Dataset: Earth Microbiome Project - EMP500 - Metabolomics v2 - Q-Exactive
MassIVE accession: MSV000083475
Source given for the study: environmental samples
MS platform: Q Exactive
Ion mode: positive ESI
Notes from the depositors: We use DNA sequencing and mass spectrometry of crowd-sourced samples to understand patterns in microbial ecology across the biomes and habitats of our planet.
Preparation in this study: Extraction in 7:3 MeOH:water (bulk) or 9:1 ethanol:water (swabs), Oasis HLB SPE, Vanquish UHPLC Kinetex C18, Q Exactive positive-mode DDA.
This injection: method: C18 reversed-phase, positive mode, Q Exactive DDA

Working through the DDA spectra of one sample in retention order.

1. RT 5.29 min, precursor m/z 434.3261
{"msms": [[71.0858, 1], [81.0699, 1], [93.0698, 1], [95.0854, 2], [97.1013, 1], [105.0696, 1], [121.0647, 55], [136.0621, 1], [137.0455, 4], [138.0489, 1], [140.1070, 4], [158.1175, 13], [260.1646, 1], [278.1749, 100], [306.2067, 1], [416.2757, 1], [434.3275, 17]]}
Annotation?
Ion formula C26H44NO4+; adduct and structure open.
Peaks: 121.0647: C8H9O+; 140.1070: C8H14NO+; 158.1175: C8H16NO2+; 278.1749: C16H24NO3+; 434.3275: precursor

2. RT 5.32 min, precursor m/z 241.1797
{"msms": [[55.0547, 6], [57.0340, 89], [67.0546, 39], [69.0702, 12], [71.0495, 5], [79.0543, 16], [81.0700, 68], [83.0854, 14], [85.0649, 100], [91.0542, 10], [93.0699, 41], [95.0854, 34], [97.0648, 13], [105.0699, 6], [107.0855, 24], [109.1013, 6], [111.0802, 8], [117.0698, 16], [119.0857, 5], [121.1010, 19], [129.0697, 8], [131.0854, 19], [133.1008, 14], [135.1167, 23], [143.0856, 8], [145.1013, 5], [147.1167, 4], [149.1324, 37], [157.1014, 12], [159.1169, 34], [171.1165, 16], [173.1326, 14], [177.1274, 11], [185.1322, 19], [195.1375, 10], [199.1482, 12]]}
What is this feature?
Ion formula C14H25O3+; adduct and structure open. Likely class: Fatty Acyls.
Peaks: 55.0547: C4H7+; 57.0340: C3H5O+; 67.0546: C5H7+; 69.0702: C5H9+; 71.0495: C4H7O+; 79.0543: C6H7+; 81.0700: C6H9+; 83.0854: C6H11+; 85.0649: C5H9O+; 91.0542: C7H7+; 93.0699: C7H9+; 95.0854: C7H11+; 97.0648: C6H9O+; 105.0699: C8H9+; 107.0855: C8H11+; 109.1013: C8H13+; 111.0802: C7H11O+; 117.0698: C9H9+; 119.0857: C9H11+; 121.1010: C9H13+; 129.0697: C10H9+; 131.0854: C10H11+; 135.1167: C10H15+; 143.0856: C11H11+ loss of C3H14O3; 145.1013: C11H13+ loss of C3H12O3; 147.1167: C11H15+ loss of C3H10O3; 149.1324: C11H17+ loss of C3H8O3; 157.1014: C12H13+ loss of C2H12O3; 159.1169: C12H15+ loss of C2H10O3; 171.1165: C13H15+ loss of CH10O3; 173.1326: C13H17+ loss of CH8O3; 177.1274: C12H17O+ loss of C2H8O2; 195.1375: C12H19O2+ loss of C2H6O

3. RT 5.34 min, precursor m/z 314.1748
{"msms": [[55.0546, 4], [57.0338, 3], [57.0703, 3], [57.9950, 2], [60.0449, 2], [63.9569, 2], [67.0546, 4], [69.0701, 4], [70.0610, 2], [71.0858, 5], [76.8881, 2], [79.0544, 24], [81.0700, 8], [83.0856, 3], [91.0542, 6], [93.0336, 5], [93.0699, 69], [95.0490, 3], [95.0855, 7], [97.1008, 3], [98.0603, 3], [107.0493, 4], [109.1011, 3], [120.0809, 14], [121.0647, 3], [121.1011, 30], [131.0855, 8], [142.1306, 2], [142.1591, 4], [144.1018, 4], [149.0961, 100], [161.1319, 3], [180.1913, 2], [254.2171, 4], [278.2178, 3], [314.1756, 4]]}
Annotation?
Ion formula C19H24NO3+; adduct and structure open. Likely class: Carboxylic acids and derivatives.
Peaks: 67.0546: C5H7+; 71.0858: C5H11+; 79.0544: C6H7+; 81.0700: C6H9+; 91.0542: C7H7+; 93.0336: C6H5O+; 93.0699: C7H9+; 95.0855: C7H11+; 120.0809: C8H10N+; 121.1011: C9H13+; 131.0855: C10H11+; 149.0961: C10H13O+; 314.1756: precursor

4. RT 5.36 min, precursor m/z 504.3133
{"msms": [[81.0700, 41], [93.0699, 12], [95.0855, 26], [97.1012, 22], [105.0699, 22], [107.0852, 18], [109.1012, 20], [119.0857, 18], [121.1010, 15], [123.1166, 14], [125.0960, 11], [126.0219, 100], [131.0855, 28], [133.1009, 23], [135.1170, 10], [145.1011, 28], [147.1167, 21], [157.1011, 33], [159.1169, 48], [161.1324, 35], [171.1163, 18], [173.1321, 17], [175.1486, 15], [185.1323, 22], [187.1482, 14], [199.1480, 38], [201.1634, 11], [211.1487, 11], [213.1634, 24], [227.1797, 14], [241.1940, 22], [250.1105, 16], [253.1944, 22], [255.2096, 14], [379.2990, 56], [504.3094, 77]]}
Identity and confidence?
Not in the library, but it fragments like FA 22:6 amide of taurine offset by +68.0626 = +C5H8. Ion C29H46NO4S+, neutral C29H45NO4S. Treat the relationship as a lead only.
Peaks: 93.0699: C7H9+; 95.0855: C7H11+; 105.0699: C8H9+; 107.0852: C8H11+; 109.1012: C8H13+; 119.0857: C9H11+; 121.1010: C9H13+; 126.0219: C2H8NO3S+; 131.0855: C10H11+; 133.1009: C10H13+; 135.1170: C10H15+; 145.1011: C11H13+; 147.1167: C11H15+; 157.1011: C12H13+; 159.1169: C12H15+; 161.1324: C12H17+; 171.1163: C13H15+; 173.1321: C13H17+; 175.1486: C13H19+; 185.1323: C14H17+; 187.1482: C14H19+; 199.1480: C15H19+; 201.1634: C15H21+; 211.1487: C16H19+; 213.1634: C16H21+; 227.1797: C17H23+; 241.1940: C18H25+; 253.1944: C19H25+; 379.2990: C27H39O+; 504.3094: precursor

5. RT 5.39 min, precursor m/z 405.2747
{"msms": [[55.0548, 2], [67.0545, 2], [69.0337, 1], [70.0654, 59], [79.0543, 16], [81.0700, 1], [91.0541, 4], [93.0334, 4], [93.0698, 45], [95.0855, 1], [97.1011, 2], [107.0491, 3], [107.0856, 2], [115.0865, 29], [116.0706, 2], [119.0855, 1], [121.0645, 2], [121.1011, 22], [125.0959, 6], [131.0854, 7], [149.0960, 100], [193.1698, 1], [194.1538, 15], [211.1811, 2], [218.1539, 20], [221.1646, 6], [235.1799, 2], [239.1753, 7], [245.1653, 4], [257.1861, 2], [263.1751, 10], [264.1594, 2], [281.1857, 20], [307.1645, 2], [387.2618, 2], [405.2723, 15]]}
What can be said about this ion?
Ion C23H37N2O4+, likely [M+H]+ of C23H36N2O4; structure open.
Peaks: 70.0654: C4H8N+; 79.0543: C6H7+; 93.0698: C7H9+; 115.0865: C5H11N2O+; 121.1011: C9H13+; 125.0959: C8H13O+; 131.0854: C10H11+; 149.0960: C10H13O+; 194.1538: C12H20NO+; 218.1539: C14H20NO+; 221.1646: C13H21N2O+; 239.1753: C13H23N2O2+; 245.1653: C15H21N2O+; 263.1751: C15H23N2O2+; 281.1857: C15H25N2O3+; 405.2723: precursor

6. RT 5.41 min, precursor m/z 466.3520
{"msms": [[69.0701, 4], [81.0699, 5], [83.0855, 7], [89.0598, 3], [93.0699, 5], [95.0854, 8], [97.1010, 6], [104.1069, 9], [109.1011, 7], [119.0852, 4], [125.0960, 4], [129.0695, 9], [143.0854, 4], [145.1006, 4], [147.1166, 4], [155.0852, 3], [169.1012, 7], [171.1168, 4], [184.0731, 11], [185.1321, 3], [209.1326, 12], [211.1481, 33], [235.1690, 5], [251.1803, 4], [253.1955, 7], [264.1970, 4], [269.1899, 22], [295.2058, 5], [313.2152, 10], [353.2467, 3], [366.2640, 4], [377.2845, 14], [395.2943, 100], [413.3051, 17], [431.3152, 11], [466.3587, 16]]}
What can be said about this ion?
Ion formula C27H48NO5+; adduct and structure open.
Peaks: 81.0699: C6H9+; 83.0855: C6H11+; 93.0699: C7H9+; 95.0854: C7H11+; 97.1010: C7H13+; 109.1011: C8H13+; 129.0695: C10H9+; 143.0854: C11H11+; 145.1006: C11H13+; 147.1166: C11H15+; 169.1012: C13H13+; 184.0731: C9H12O4+•; 209.1326: C16H17+; 211.1481: C16H19+; 235.1690: C15H23O2+; 251.1803: C19H23+; 253.1955: C19H25+; 377.2845: C27H37O+ loss of H11NO4; 395.2943: C27H39O2+ loss of H9NO3; 413.3051: C27H41O3+ loss of 2 H2O + NH3; 431.3152: C27H43O4+ loss of H2O + NH3

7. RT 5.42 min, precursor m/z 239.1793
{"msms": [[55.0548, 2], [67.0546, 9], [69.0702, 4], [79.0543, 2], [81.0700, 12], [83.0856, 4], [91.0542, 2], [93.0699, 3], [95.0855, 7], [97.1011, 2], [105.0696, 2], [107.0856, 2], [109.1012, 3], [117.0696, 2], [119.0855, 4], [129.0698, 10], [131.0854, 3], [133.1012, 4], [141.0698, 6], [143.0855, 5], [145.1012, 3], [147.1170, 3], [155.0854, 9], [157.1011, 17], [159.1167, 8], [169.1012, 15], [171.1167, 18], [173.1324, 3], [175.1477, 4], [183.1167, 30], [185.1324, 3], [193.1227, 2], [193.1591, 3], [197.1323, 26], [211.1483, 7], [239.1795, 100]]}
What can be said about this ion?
Ion formula C18H23+; adduct and structure open.
Peaks: 55.0548: C4H7+; 67.0546: C5H7+; 69.0702: C5H9+; 79.0543: C6H7+; 81.0700: C6H9+; 83.0856: C6H11+; 91.0542: C7H7+; 93.0699: C7H9+; 95.0855: C7H11+; 97.1011: C7H13+; 105.0696: C8H9+; 107.0856: C8H11+; 109.1012: C8H13+; 117.0696: C9H9+; 119.0855: C9H11+; 129.0698: C10H9+; 131.0854: C10H11+; 133.1012: C10H13+; 141.0698: C11H9+ loss of C7H14; 143.0855: C11H11+ loss of C7H12; 145.1012: C11H13+ loss of C7H10; 147.1170: C11H15+ loss of C7H8; 155.0854: C12H11+ loss of C6H12; 157.1011: C12H13+ loss of C6H10; 159.1167: C12H15+ loss of C6H8; 169.1012: C13H13+ loss of C5H10; 171.1167: C13H15+ loss of C5H8; 173.1324: C13H17+ loss of C5H6; 175.1477: C13H19+ loss of C5H4; 183.1167: C14H15+ loss of C4H8; 185.1324: C14H17+ loss of C4H6; 197.1323: C15H17+ loss of C3H6; 211.1483: C16H19+ loss of C2H4; 239.1795: precursor

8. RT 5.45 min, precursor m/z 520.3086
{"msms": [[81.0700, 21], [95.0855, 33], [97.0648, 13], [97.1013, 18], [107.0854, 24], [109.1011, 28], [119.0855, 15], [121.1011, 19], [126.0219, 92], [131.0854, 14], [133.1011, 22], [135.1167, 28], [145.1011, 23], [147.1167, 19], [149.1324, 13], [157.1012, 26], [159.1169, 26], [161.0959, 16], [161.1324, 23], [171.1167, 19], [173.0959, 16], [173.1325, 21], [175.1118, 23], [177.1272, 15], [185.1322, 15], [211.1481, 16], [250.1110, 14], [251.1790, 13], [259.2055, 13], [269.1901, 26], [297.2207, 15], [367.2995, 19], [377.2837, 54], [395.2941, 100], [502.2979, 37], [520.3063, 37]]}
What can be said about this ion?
Tentative composition C29H46NO5S+.
Peaks: 81.0700: C6H9+; 95.0855: C7H11+; 97.0648: C6H9O+; 97.1013: C7H13+; 107.0854: C8H11+; 109.1011: C8H13+; 119.0855: C9H11+; 121.1011: C9H13+; 126.0219: C2H8NO3S+; 131.0854: C10H11+; 133.1011: C10H13+; 135.1167: C10H15+; 145.1011: C11H13+; 147.1167: C11H15+; 149.1324: C11H17+; 157.1012: C12H13+; 159.1169: C12H15+; 161.0959: C11H13O+; 161.1324: C12H17+; 171.1167: C13H15+; 173.0959: C12H13O+; 173.1325: C13H17+; 175.1118: C12H15O+; 177.1272: C12H17O+; 185.1322: C14H17+; 211.1481: C16H19+; 250.1110: C10H20NO4S+; 251.1790: C19H23+; 259.2055: C18H27O+; 269.1901: C19H25O+; 297.2207: C21H29O+; 367.2995: C26H39O+; 377.2837: C27H37O+; 395.2941: C27H39O2+; 502.2979: C29H44NO4S+ loss of H2O; 520.3063: precursor

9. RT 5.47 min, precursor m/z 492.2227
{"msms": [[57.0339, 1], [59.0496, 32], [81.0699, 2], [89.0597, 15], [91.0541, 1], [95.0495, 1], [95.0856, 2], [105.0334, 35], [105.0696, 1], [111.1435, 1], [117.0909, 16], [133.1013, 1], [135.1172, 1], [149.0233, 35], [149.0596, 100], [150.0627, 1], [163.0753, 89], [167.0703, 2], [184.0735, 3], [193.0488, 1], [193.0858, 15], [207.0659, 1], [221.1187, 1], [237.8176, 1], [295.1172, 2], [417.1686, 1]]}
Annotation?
Ion C25H34NO9+, likely [M+NH4]+ of C25H30O9; structure open. Likely class: Benzene and substituted derivatives.
Peaks: 59.0496: C3H7O+; 89.0597: C4H9O2+; 105.0334: C7H5O+; 117.0909: C6H13O2+; 149.0233: C8H5O3+; 149.0596: C9H9O2+; 163.0753: C10H11O2+; 193.0858: C11H13O3+

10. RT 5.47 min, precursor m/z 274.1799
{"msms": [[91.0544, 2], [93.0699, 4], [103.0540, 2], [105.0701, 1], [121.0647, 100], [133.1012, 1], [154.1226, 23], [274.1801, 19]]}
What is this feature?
Ion formula C17H24NO2+; adduct and structure open.
Peaks: 93.0699: C7H9+; 121.0647: C8H9O+; 154.1226: C9H16NO+; 274.1801: precursor

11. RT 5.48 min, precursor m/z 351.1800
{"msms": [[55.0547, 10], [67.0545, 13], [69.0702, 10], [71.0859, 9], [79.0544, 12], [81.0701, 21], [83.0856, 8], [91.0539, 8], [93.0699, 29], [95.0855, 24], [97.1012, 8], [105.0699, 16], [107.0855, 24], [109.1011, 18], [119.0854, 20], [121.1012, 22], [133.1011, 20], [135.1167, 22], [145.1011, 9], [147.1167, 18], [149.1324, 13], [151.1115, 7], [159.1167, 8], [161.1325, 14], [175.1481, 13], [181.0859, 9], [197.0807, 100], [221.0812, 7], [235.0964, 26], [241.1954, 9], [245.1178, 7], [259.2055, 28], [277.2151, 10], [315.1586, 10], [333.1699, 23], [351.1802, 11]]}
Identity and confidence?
Tentative composition C19H27O6+.
Peaks: 55.0547: C4H7+; 67.0545: C5H7+; 69.0702: C5H9+; 71.0859: C5H11+; 79.0544: C6H7+; 81.0701: C6H9+; 83.0856: C6H11+; 91.0539: C7H7+; 93.0699: C7H9+; 95.0855: C7H11+; 97.1012: C7H13+; 105.0699: C8H9+; 107.0855: C8H11+; 109.1011: C8H13+; 119.0854: C9H11+; 121.1012: C9H13+; 133.1011: C10H13+; 135.1167: C10H15+; 145.1011: C11H13+; 147.1167: C11H15+; 149.1324: C11H17+; 151.1115: C10H15O+; 159.1167: C12H15+; 161.1325: C12H17+; 175.1481: C13H19+; 181.0859: C10H13O3+; 197.0807: C10H13O4+; 221.0812: C12H13O4+; 235.0964: C13H15O4+; 245.1178: C15H17O3+; 315.1586: C19H23O4+ loss of 2 H2O; 333.1699: C19H25O5+ loss of H2O; 351.1802: precursor

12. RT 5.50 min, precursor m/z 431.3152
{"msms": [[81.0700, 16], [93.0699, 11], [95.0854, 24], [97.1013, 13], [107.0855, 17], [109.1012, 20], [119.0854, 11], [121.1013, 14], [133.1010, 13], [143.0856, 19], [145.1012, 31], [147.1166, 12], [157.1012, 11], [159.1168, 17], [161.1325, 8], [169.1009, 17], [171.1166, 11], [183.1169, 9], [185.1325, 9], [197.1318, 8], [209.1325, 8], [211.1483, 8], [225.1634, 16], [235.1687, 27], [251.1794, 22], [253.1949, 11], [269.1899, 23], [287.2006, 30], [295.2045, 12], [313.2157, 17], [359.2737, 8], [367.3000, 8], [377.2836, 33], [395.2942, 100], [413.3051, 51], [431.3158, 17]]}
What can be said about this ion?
Ion formula C27H43O4+; adduct and structure open. Likely class: Steroids and steroid derivatives.
Peaks: 81.0700: C6H9+; 93.0699: C7H9+; 95.0854: C7H11+; 97.1013: C7H13+; 107.0855: C8H11+; 109.1012: C8H13+; 119.0854: C9H11+; 121.1013: C9H13+; 133.1010: C10H13+; 143.0856: C11H11+; 145.1012: C11H13+; 147.1166: C11H15+; 157.1012: C12H13+; 159.1168: C12H15+; 161.1325: C12H17+; 169.1009: C13H13+; 171.1166: C13H15+; 183.1169: C14H15+; 185.1325: C14H17+; 197.1318: C15H17+; 209.1325: C16H17+; 211.1483: C16H19+; 225.1634: C17H21+; 235.1687: C15H23O2+; 253.1949: C19H25+; 269.1899: C19H25O+; 287.2006: C19H27O2+; 313.2157: C21H29O2+; 359.2737: C27H35+ loss of H8O4; 367.3000: C26H39O+ loss of CH2O2 + H2O; 377.2836: C27H37O+ loss of 3 H2O; 395.2942: C27H39O2+ loss of 2 H2O; 413.3051: C27H41O3+ loss of H2O; 431.3158: precursor

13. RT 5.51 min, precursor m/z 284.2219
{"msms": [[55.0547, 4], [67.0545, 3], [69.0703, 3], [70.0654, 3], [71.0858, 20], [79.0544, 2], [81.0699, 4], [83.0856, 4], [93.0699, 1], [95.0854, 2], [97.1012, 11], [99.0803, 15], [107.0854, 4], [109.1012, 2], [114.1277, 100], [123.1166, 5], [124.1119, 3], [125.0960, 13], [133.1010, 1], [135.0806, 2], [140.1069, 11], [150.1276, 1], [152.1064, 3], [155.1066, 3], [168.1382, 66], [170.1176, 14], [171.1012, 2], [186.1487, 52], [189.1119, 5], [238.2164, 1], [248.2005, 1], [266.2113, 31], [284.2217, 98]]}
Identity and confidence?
Ion formula C16H30NO3+; adduct and structure open.
Peaks: 71.0858: C5H11+; 97.1012: C7H13+; 99.0803: C6H11O+; 107.0854: C8H11+; 114.1277: C7H16N+; 123.1166: C9H15+; 125.0960: C8H13O+; 140.1069: C8H14NO+; 168.1382: C10H18NO+; 170.1176: C9H16NO2+; 186.1487: C10H20NO2+ loss of C6H10O; 266.2113: C16H28NO2+ loss of H2O; 284.2217: precursor

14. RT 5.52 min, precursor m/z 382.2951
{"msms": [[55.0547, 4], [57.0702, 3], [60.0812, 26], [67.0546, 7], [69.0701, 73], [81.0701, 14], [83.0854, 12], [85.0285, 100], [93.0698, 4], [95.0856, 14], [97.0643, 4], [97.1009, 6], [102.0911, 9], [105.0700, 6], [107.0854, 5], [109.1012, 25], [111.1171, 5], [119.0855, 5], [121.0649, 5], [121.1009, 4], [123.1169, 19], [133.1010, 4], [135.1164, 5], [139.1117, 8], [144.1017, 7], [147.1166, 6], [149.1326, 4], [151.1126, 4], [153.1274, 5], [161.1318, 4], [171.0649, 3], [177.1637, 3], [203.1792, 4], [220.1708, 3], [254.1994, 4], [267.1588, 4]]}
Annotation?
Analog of CAR 18:2; mass difference -42.0470, -C3H6. Ion C22H40NO4+, neutral C22H39NO4. The link is tentative.
Peaks: 55.0547: C4H7+; 57.0702: C4H9+; 60.0812: C3H10N+; 67.0546: C5H7+; 69.0701: C5H9+; 81.0701: C6H9+; 83.0854: C6H11+; 85.0285: C4H5O2+; 95.0856: C7H11+; 97.1009: C7H13+; 105.0700: C8H9+; 109.1012: C8H13+; 111.1171: C8H15+; 119.0855: C9H11+; 121.1009: C9H13+; 123.1169: C9H15+; 144.1017: C7H14NO2+; 147.1166: C11H15+; 161.1318: C12H17+; 203.1792: C15H23+

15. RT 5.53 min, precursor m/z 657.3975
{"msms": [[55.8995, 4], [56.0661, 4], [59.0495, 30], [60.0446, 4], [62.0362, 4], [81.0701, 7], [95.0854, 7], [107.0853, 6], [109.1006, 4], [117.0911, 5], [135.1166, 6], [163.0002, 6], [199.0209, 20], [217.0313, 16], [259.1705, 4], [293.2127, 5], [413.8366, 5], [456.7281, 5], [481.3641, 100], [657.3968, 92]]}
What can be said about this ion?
Ion C36H58NaO9+, likely [M+Na]+ of C36H58O9; structure open.
Chance of each structure for C36H58O9 [M+Na]+: 0.14 soyasapogenol B 3-O-beta-glucuronide, CC1(C)CC(O)C2(C)CCC3(C)C(=CCC4C5(C)CCC(OC6OC(C(=O)O)C(O)C(O)C6O)C(C)(CO)C5CCC43C)C2C1; 0.86 something else
Peaks: 59.0495: C3H7O+; 81.0701: C6H9+; 95.0854: C7H11+; 107.0853: C8H11+; 109.1006: C8H13+; 117.0911: C6H13O2+; 135.1166: C10H15+; 163.0002: C6H4NaO4+; 199.0209: C6H8NaO6+; 217.0313: C6H10NaO7+; 481.3641: C30H50NaO3+; 657.3968: precursor

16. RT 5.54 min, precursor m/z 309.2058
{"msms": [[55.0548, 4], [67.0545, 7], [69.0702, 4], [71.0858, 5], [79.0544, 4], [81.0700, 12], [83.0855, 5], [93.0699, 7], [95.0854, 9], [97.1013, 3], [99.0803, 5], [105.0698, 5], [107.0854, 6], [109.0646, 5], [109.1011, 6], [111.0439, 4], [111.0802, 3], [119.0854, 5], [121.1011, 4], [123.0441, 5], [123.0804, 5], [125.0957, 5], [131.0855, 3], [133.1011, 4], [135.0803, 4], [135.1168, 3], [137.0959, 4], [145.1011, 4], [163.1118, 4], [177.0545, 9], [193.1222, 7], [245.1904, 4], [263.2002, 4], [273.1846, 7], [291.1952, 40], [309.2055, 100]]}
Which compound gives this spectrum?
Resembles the [M+H-2H2O]+ spectrum of FA 18:2;O3 (m/z 293.2111); the precursor differs by +O. That gives C18H29O4+. Likely change: an extra oxygen (hydroxylated or oxidized form). The formula is firmer than the structure.
Peaks: 55.0548: C4H7+; 67.0545: C5H7+; 69.0702: C5H9+; 79.0544: C6H7+; 81.0700: C6H9+; 83.0855: C6H11+; 93.0699: C7H9+; 95.0854: C7H11+; 97.1013: C7H13+; 99.0803: C6H11O+; 105.0698: C8H9+; 107.0854: C8H11+; 109.0646: C7H9O+; 109.1011: C8H13+; 111.0439: C6H7O2+; 111.0802: C7H11O+; 119.0854: C9H11+; 121.1011: C9H13+; 123.0441: C7H7O2+; 123.0804: C8H11O+; 125.0957: C8H13O+; 131.0855: C10H11+; 133.1011: C10H13+; 135.0803: C9H11O+; 135.1168: C10H15+; 137.0959: C9H13O+; 145.1011: C11H13+; 163.1118: C11H15O+; 245.1904: C17H25O+ loss of CH2O2 + H2O; 263.2002: C17H27O2+ loss of CH2O2; 273.1846: C18H25O2+ loss of 2 H2O; 291.1952: C18H27O3+ loss of H2O; 309.2055: precursor

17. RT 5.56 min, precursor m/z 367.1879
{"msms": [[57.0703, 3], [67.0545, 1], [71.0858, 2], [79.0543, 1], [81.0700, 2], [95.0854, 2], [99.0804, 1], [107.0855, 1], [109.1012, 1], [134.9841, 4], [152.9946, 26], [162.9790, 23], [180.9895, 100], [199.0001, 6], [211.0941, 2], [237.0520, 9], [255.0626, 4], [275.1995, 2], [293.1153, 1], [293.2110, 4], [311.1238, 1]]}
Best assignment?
Ion C16H32O7P+, likely [M+H]+ of C16H31O7P; structure open.
Chance of each structure for C16H31O7P [M+H]+: 0.07 CCCCOC(=O)CC(C(=O)O)P(=O)(OCCCC)OCCCC (in silico); 0.05 CCCCOC(=O)CC(C(=O)OCCCC)P(=O)(OCC)OCC (in silico); 0.88 something else
Peaks: 134.9841: C3H4O4P+; 152.9946: C3H6O5P+; 162.9790: C4H4O5P+; 180.9895: C4H6O6P+; 199.0001: C4H8O7P+; 237.0520: C8H14O6P+; 255.0626: C8H16O7P+

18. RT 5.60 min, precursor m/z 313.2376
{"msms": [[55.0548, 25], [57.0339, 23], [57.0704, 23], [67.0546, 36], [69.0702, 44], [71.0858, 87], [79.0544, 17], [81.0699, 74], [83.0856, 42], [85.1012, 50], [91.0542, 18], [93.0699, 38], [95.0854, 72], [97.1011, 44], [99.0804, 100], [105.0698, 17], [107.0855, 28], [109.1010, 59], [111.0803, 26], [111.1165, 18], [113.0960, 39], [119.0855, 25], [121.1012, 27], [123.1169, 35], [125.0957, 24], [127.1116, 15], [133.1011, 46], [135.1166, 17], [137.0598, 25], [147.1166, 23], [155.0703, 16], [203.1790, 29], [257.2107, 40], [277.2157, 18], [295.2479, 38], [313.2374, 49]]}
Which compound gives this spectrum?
Ion formula C18H33O4+; adduct and structure open.
Peaks: 55.0548: C4H7+; 57.0339: C3H5O+; 57.0704: C4H9+; 67.0546: C5H7+; 69.0702: C5H9+; 71.0858: C5H11+; 79.0544: C6H7+; 81.0699: C6H9+; 83.0856: C6H11+; 85.1012: C6H13+; 91.0542: C7H7+; 93.0699: C7H9+; 95.0854: C7H11+; 97.1011: C7H13+; 99.0804: C6H11O+; 105.0698: C8H9+; 107.0855: C8H11+; 109.1010: C8H13+; 111.0803: C7H11O+; 111.1165: C8H15+; 113.0960: C7H13O+; 119.0855: C9H11+; 121.1012: C9H13+; 123.1169: C9H15+; 125.0957: C8H13O+; 127.1116: C8H15O+; 133.1011: C10H13+; 135.1166: C10H15+; 137.0598: C8H9O2+; 147.1166: C11H15+; 155.0703: C8H11O3+; 203.1790: C15H23+; 257.2107: C15H29O3+ loss of C3H4O; 277.2157: C18H29O2+ loss of 2 H2O; 313.2374: precursor
